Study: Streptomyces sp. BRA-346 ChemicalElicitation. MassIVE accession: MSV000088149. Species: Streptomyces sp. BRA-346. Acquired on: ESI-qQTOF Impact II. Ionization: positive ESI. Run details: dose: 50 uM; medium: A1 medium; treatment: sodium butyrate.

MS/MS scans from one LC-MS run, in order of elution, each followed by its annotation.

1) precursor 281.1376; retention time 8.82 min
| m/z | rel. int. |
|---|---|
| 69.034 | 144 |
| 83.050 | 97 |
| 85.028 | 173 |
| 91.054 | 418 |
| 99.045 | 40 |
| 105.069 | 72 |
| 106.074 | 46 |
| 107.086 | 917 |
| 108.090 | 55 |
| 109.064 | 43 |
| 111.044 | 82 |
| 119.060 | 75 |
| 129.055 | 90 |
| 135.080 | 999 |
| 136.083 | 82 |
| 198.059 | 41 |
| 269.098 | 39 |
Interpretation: Ion formula C15H21O5+; adduct and structure open. Estimated probability 0.99.
Candidates for C15H22O6 [M+H-H2O]+, with the chance of each: Cc1ccc(C2OC(CO)C(O)C(C(O)CO)O2)cc1C, p=9% | Cc1ccc(C2OCC(O)C(C(O)C(O)CO)O2)c(C)c1, p=5% | something else, p=86%
Peak formulas, by exact mass: 135.080 C9H11O+ | 129.055 C6H9O3+ | 111.044 C6H7O2+ | 109.064 C7H9O+ | 107.086 C8H11+ | 105.069 C8H9+ | 91.054 C7H7+ | 85.028 C4H5O2+ | 83.050 C5H7O+ | 69.034 C4H5O+

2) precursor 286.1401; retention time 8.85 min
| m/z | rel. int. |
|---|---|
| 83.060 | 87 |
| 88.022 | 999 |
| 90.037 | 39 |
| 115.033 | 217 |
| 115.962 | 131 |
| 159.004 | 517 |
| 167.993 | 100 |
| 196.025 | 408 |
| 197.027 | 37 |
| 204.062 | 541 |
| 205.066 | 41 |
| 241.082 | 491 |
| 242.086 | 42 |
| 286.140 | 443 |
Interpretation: Ion C13H24N3S2+, likely [M+H]+ of C13H23N3S2; structure open. Estimated probability 0.90.
Candidates for C13H23N3S2 [M+H]+, with the chance of each: CN(C)C(=S)C(=NC1CCCCC1)C(=S)N(C)C (in silico), p=19% | something else, p=81%
Peak formulas, by exact mass: 286.140 C13H24N3S2+ (precursor) | 241.082 C11H17N2S2+ (C2H7N lost) | 204.062 C7H14N3S2+ (C6H10 lost) | 159.004 C5H7N2S2+ | 115.962 C3H2NS2+ | 115.033 C4H7N2S+ | 88.022 C3H6NS+ | 83.060 C4H7N2+

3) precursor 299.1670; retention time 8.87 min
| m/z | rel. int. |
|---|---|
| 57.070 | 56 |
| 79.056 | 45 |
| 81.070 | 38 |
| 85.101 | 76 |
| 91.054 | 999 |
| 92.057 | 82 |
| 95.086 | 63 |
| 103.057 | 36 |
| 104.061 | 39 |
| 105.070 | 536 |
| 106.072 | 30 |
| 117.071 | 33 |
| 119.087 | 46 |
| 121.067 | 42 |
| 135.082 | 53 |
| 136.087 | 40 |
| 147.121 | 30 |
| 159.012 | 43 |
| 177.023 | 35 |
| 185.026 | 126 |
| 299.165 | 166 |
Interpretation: Ion C16H27O3S+, likely [M+H]+ of C16H26O3S; structure open. Estimated probability 0.93.
Candidates for C16H26O3S [M+H]+, with the chance of each: 4-decylbenzenesulfonic acid, CCCCCCCCCCc1ccc(S(=O)(=O)O)cc1, p=47% | something else, p=53%
Peak formulas, by exact mass: 299.165 C16H27O3S+ (precursor) | 185.026 C8H9O3S+ | 105.070 C8H9+ | 95.086 C7H11+ | 91.054 C7H7+ | 85.101 C6H13+ | 57.070 C4H9+

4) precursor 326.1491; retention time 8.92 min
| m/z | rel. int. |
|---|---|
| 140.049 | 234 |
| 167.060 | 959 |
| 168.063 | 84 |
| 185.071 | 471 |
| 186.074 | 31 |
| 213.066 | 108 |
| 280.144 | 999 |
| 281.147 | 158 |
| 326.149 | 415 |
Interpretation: Ion C18H20N3O3+, likely [M+H]+ of C18H19N3O3; structure open. Estimated probability 1.00.
Candidates for C18H19N3O3 [M+H]+, with the chance of each: CCC(C)C(NC(=O)c1cc2c(cn1)[nH]c1ccccc12)C(=O)O, p=12% | CCC(C)C(NC(=O)c1nccc2c1[nH]c1ccccc12)C(=O)O (in silico), p=9% | CC(C)CC(NC(=O)c1cc2c(cn1)[nH]c1ccccc12)C(=O)O, p=5% | something else, p=74%
Peak formulas, by exact mass: 326.149 C18H20N3O3+ (precursor) | 280.144 C17H18N3O+ (CH2O2 lost) | 213.066 C12H9N2O2+ | 185.071 C11H9N2O+ | 167.060 C11H7N2+ | 140.049 C10H6N+

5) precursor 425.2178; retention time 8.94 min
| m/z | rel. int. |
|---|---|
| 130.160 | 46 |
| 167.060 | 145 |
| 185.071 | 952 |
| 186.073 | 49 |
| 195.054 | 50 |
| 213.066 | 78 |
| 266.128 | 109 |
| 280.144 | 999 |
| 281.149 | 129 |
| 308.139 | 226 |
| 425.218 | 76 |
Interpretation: Ion C23H29N4O4+, likely [M+H]+ of C23H28N4O4; structure open. Estimated probability 0.95.
Candidates for C23H28N4O4 [M+H]+, with the chance of each: CC(C)CC(NC(=O)c1cc2c(cn1)[nH]c1ccccc12)C(=O)NC(C(=O)O)C(C)C, p=21% | CCC(C)C(NC(=O)c1cc2c(cn1)[nH]c1ccccc12)C(=O)NC(C(=O)O)C(C)C, p=19% | something else, p=60%
Peak formulas, by exact mass: 425.218 C23H29N4O4+ (precursor) | 308.139 C18H18N3O2+ | 280.144 C17H18N3O+ | 266.128 C16H16N3O+ | 213.066 C12H9N2O2+ | 195.054 C12H7N2O+ | 185.071 C11H9N2O+ | 167.060 C11H7N2+ | 130.160 C8H20N+

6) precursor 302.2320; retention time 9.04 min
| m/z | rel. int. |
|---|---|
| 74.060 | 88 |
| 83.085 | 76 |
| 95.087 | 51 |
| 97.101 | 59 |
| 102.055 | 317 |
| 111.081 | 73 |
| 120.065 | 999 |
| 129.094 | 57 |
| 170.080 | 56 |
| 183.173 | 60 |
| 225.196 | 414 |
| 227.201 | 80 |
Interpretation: Ion C16H32NO4+, likely [M+H]+ of C16H31NO4; structure open. Class: Carboxylic acids and derivatives. Estimated probability 0.93.
Candidates for C16H31NO4 [M+H]+, with the chance of each: Thr-C12:0, CCCCCCCCCCCC(=O)NC(C(=O)O)C(C)O, p=21% | something else, p=79%
Peak formulas, by exact mass: 120.065 C4H10NO3+ | 111.081 C7H11O+ | 102.055 C4H8NO2+ | 97.101 C7H13+ | 83.085 C6H11+ | 74.060 C3H8NO+

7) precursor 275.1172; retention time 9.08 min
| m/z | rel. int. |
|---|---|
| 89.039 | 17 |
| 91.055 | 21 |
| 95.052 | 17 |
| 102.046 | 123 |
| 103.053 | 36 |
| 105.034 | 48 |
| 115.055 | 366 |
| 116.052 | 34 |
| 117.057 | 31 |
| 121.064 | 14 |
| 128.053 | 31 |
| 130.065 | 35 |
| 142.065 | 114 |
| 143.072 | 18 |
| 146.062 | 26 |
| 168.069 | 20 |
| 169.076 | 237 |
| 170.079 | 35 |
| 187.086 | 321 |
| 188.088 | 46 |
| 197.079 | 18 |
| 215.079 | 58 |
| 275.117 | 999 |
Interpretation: Ion C18H15N2O+, likely [M+H]+ of C18H14N2O; structure open. Estimated probability 0.96.
Peak formulas, by exact mass: 275.117 C18H15N2O+ (precursor) | 187.086 C11H11N2O+ (C7H4 lost) | 169.076 C11H9N2+ | 142.065 C10H8N+ | 130.065 C9H8N+ | 115.055 C9H7+ | 105.034 C7H5O+ | 102.046 C8H6+• | 91.055 C7H7+ | 89.039 C7H5+

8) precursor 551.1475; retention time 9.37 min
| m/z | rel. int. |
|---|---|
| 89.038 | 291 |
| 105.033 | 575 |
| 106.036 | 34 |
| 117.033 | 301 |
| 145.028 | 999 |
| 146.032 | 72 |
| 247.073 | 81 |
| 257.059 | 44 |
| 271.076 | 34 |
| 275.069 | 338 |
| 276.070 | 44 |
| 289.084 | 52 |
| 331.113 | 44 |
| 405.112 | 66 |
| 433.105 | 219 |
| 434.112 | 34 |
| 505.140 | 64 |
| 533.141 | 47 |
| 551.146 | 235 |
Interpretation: Ion C36H23O6+, likely [M+H]+ of C36H22O6; structure open. Estimated probability 0.91.
Peak formulas, by exact mass: 551.146 C36H23O6+ (precursor) | 533.141 C36H21O5+ (H2O lost) | 433.105 C28H17O5+ | 405.112 C27H17O4+ | 331.113 C25H15O+ | 289.084 C19H13O3+ | 275.069 C18H11O3+ | 145.028 C9H5O2+ | 117.033 C8H5O+ | 105.033 C7H5O+ | 89.038 C7H5+
